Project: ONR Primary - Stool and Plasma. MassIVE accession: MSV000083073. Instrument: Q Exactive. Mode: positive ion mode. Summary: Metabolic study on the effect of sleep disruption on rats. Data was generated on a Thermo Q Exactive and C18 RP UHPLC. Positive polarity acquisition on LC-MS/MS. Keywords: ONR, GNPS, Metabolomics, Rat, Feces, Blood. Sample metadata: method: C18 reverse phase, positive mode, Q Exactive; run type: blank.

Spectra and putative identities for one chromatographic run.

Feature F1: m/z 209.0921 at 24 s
big peaks	118.0655 [C8H8N+ loss of C2H5NO3] / 146.0601 [C9H8NO+ loss of CH5NO2] / 163.0869 [C9H11N2O+ loss of CH2O2]
mid-size peaks	209.0921 [precursor]
small peaks	62.0283 / 62.0746 / 119.0686 / 167.0832 / 186.9659
Result: C10H13N2O3+; most likely C10H12N2O3 as [M+H]+. No structure assigned.
Structure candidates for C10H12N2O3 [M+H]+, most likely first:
- 17% Kynurenine, Nc1ccccc1C(=O)CC(N)C(=O)O
- 83% other

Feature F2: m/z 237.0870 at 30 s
big peaks	94.0656 [C6H8N+ loss of C5H5NO4] / 136.0759 [C8H10NO+ loss of C3H3NO3] / 146.0602 [C9H8NO+ loss of C2H5NO3] / 150.0552 [C8H8NO2+ (piece *C(=O)c1ccccc1NC=O)] / 174.0550 [C10H8NO2+ loss of CH5NO2] / 192.0657 [C10H10NO3+ loss of CH3NO]
mid-size peaks	99.0082 [C4H3O3+ loss of C7H10N2O] / 118.0653 [C8H8N+ loss of C3H5NO4] / 120.0448 [C7H6NO+ (piece *c1ccccc1NC=O)] / 164.0706 [C9H10NO2+ (piece *CC(=O)c1ccccc1NC=O)] / 202.0500 [C11H8NO3+ loss of H2O + NH3] / 220.0608 [C11H10NO4+ loss of NH3]
small peaks	74.0243 [C2H4NO2+ loss of C9H9NO2] / 104.0500 [C7H6N+ loss of C4H7NO4] / 108.9980 / 114.0426 / 118.0580 / 132.0450 [C8H6NO+ loss of C3H7NO3] / 137.0792 / 147.0638 / 148.0396 [C8H6NO2+ (piece *C(=O)c1ccccc1NC=O)] / 163.0867 [C9H11N2O+ loss of C2H2O3] / 164.7999 / 193.0691 / 213.9241 / 237.0874 [precursor]
Result: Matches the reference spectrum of Formylkynurenine. Formula C11H12N2O4, ion [M+H]+, structure NC(CC(=O)c1ccccc1NC=O)C(=O)O.

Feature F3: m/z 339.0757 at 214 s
big peaks	155.0691 [C6H9N3O2+•] / 156.0770 [C6H10N3O2+ loss of C7H5NO3S] / 339.0758 [precursor]
mid-size peaks	154.0612 [C6H8N3O2+ loss of C7H7NO3S] / 184.0062 [C7H6NO3S+ loss of C6H9N3O2] / 273.0974
small peaks	65.0392 [C5H5+] / 93.0342 [C6H5O+] / 97.0358 / 120.0444 [C7H6NO+] / 136.0393 [C7H6NO2+] / 138.0553 [C7H8NO2+] / 148.0506 [C7H6N3O+ loss of C6H9NO4S] / 154.0508 [C7H8NO3+ loss of C6H7N3O2S] / 198.0223 [C8H8NO3S+ loss of C5H7N3O2] / 201.0527
Result: C13H15N4O5S+; most likely C13H14N4O5S as [M+H]+. No structure assigned.
Structure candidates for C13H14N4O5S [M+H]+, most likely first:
- 49% COc1cc(NS(=O)(=O)c2ccc(NC=O)cc2)nc(OC)n1
- 6% COc1cc(OC)nc(NS(=O)(=O)c2ccc(NC=O)cc2)n1 (in silico)
- 45% other

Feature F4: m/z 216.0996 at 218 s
big peaks	157.0262 [C8H6NaO2+ loss of C3H9N]
mid-size peaks	170.0529 / 193.0285 / 202.0331 / 216.1000 [precursor]
small peaks	83.9191 / 88.9149 / 144.0702 / 151.9380 / 157.0462 / 161.0474
Result: The ion is C11H15NNaO2+. This ion alone may not settle the call.

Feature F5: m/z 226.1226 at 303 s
big peaks	91.0547 [C7H7+ loss of C8H9NO]
mid-size peaks	90.9770 / 226.1227 [precursor]
small peaks	72.0121 / 118.1550 / 148.0759 [C9H10NO+ loss of C6H6] / 162.0076 / 168.9234 / 181.1018 [C14H13+ loss of CH3NO]
Result: The ion is C15H16NO+.
